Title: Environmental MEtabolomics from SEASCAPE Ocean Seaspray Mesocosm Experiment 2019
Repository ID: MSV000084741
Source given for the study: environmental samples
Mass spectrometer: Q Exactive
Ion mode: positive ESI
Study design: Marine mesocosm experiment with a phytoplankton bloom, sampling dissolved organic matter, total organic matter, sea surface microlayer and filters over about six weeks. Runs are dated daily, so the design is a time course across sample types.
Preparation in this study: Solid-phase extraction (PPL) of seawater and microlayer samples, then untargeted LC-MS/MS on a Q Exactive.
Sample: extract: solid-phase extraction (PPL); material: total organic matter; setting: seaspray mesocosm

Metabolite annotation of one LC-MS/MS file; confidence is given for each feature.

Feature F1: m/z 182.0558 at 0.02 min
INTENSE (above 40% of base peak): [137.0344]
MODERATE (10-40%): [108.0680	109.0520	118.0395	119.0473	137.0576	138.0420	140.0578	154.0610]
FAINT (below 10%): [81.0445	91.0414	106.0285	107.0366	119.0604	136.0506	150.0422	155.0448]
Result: Likely formula C7H7N3O3 ([M+H]+, ion C7H8N3O3+).
Possible structures for C7H7N3O3 [M+H]+ (probability): N-(4-nitroanilino)formamide, O=CNNc1ccc([N+](=O)[O-])cc1 (0.05); N-(2-nitroanilino)formamide, O=CNNc1ccccc1[N+](=O)[O-] (0.05); none of these (0.90)

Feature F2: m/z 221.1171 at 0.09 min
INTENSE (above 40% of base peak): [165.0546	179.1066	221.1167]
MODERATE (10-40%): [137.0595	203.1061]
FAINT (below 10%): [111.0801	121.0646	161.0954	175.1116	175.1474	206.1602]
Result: The ion is C13H17O3+.

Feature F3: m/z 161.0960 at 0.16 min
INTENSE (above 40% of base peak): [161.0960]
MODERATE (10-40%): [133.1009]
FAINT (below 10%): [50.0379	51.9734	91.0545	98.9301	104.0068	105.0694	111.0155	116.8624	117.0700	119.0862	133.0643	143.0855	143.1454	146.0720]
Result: The ion is C11H13O+.

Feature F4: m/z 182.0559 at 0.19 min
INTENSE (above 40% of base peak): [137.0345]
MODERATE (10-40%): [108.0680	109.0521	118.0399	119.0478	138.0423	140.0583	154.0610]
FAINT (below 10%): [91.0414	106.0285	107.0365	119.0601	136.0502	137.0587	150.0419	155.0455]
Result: Likely formula C7H7N3O3 ([M+H]+, ion C7H8N3O3+). Class: Benzene and substituted derivatives.
Possible structures for C7H7N3O3 [M+H]+ (probability): N-(4-nitroanilino)formamide, O=CNNc1ccc([N+](=O)[O-])cc1 (0.05); N-(2-nitroanilino)formamide, O=CNNc1ccccc1[N+](=O)[O-] (0.05); none of these (0.90)

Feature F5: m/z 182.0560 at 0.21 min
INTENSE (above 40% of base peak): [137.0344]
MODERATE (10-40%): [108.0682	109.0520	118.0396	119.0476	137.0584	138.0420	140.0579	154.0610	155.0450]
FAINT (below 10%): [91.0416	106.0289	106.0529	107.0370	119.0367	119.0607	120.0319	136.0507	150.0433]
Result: Likely formula C7H7N3O3 ([M+H]+, ion C7H8N3O3+). Class: Benzene and substituted derivatives.
Possible structures for C7H7N3O3 [M+H]+ (probability): N-(4-nitroanilino)formamide, O=CNNc1ccc([N+](=O)[O-])cc1 (0.05); N-(2-nitroanilino)formamide, O=CNNc1ccccc1[N+](=O)[O-] (0.05); none of these (0.90)

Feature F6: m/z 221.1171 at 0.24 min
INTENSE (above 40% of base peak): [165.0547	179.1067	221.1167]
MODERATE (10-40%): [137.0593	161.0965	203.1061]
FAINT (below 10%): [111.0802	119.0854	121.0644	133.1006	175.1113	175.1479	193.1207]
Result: The ion is C13H17O3+.

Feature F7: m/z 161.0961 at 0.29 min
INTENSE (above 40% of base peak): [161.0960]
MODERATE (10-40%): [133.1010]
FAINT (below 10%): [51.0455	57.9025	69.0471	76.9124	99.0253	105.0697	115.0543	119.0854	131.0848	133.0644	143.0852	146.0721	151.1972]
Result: The ion is C11H13O+.

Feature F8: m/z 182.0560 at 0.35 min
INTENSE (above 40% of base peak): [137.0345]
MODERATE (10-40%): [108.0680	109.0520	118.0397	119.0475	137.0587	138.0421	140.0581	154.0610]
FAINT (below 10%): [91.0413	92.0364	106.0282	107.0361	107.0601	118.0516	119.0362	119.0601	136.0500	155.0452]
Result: Likely formula C7H7N3O3 ([M+H]+, ion C7H8N3O3+). Class: Benzene and substituted derivatives.
Possible structures for C7H7N3O3 [M+H]+ (probability): N-(4-nitroanilino)formamide, O=CNNc1ccc([N+](=O)[O-])cc1 (0.05); N-(2-nitroanilino)formamide, O=CNNc1ccccc1[N+](=O)[O-] (0.05); none of these (0.90)

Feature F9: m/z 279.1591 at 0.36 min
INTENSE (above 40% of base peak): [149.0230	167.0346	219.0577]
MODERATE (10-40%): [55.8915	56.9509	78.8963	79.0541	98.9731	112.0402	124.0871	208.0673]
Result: Likely formula C16H22O4 ([M+H]+, ion C16H23O4+). Class: Benzene and substituted derivatives.
Possible structures for C16H22O4 [M+H]+ (probability): Diisobutyl phthalate, CC(C)COC(=O)c1ccccc1C(=O)OCC(C)C (0.30); 4-octoxycarbonylbenzoic acid, CCCCCCCCOC(=O)c1ccc(C(=O)O)cc1 (0.07); Octyl hydrogen phthalate, CCCCCCCCOC(=O)c1ccccc1C(=O)O (0.07); MEHP, CCCCC(CC)COC(=O)c1ccccc1C(=O)O (0.04); Dibutyl phthalate, CCCCOC(=O)c1ccccc1C(=O)OCCCC (0.04); none of these (0.48)

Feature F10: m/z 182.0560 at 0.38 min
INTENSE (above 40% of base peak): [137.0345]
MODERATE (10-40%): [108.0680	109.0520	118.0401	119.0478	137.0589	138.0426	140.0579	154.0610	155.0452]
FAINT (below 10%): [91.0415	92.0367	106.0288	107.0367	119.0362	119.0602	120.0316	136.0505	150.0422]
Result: Likely formula C7H7N3O3 ([M+H]+, ion C7H8N3O3+). Class: Benzene and substituted derivatives.
Possible structures for C7H7N3O3 [M+H]+ (probability): N-(4-nitroanilino)formamide, O=CNNc1ccc([N+](=O)[O-])cc1 (0.05); N-(2-nitroanilino)formamide, O=CNNc1ccccc1[N+](=O)[O-] (0.05); none of these (0.90)

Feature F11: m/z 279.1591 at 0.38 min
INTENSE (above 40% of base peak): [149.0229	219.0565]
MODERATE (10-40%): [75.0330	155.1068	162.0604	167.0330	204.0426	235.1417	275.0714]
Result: Likely formula C16H22O4 ([M+H]+, ion C16H23O4+). Class: Benzene and substituted derivatives.
Possible structures for C16H22O4 [M+H]+ (probability): Diisobutyl phthalate, CC(C)COC(=O)c1ccccc1C(=O)OCC(C)C (0.30); Octyl hydrogen phthalate, CCCCCCCCOC(=O)c1ccccc1C(=O)O (0.05); Dibutyl phthalate, CCCCOC(=O)c1ccccc1C(=O)OCCCC (0.05); none of these (0.60)

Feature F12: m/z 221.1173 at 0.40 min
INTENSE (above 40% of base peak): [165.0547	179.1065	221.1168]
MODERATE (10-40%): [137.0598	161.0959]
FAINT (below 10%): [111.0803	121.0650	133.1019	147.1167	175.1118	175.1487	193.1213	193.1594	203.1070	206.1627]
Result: The ion is C13H17O3+.

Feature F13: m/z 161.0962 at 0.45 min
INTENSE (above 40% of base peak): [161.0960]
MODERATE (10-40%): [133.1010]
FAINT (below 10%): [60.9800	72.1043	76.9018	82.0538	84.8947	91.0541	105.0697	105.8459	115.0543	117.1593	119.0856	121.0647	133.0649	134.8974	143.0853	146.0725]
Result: The ion is C11H13O+.

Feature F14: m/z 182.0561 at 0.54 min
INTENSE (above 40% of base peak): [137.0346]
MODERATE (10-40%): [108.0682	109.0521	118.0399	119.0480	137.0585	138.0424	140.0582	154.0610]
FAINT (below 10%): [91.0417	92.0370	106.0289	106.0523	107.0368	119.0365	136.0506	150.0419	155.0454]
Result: Likely formula C7H7N3O3 ([M+H]+, ion C7H8N3O3+). Class: Benzene and substituted derivatives.
Possible structures for C7H7N3O3 [M+H]+ (probability): N-(4-nitroanilino)formamide, O=CNNc1ccc([N+](=O)[O-])cc1 (0.05); N-(2-nitroanilino)formamide, O=CNNc1ccccc1[N+](=O)[O-] (0.05); none of these (0.90)

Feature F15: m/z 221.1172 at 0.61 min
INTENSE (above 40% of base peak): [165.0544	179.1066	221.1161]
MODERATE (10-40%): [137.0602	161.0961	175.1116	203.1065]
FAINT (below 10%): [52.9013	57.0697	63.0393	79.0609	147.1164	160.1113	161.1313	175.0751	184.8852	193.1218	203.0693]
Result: The ion is C13H17O3+.

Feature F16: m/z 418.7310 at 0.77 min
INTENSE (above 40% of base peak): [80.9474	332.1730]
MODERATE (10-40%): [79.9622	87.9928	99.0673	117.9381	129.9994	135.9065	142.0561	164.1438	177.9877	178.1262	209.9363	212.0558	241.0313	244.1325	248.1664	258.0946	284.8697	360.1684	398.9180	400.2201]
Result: Unknown.

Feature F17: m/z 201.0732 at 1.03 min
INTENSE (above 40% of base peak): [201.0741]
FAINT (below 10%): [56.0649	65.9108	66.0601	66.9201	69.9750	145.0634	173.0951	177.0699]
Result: Unassigned.

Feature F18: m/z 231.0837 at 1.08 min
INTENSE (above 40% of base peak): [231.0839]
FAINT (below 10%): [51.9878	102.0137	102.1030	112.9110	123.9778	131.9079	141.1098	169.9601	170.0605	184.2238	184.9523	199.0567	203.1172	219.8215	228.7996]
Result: Unassigned.

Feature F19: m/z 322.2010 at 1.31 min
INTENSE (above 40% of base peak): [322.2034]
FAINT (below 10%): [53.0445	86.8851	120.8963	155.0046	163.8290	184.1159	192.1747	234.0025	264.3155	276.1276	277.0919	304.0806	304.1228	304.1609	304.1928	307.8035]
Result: Not annotated.

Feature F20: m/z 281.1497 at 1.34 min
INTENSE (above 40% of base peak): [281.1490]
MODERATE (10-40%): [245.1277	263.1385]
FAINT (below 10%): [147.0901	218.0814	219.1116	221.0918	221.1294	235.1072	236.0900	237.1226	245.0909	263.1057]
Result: The ion is C14H21N2O4+.
Possible structures for C14H20N2O4 [M+H]+ (probability): NCCCC(NC(Cc1ccccc1)C(=O)O)C(=O)O (0.16); 2,5-bis(propylamino)terephthalic acid, CCCNc1cc(C(=O)O)c(NCCC)cc1C(=O)O (0.09); none of these (0.75)
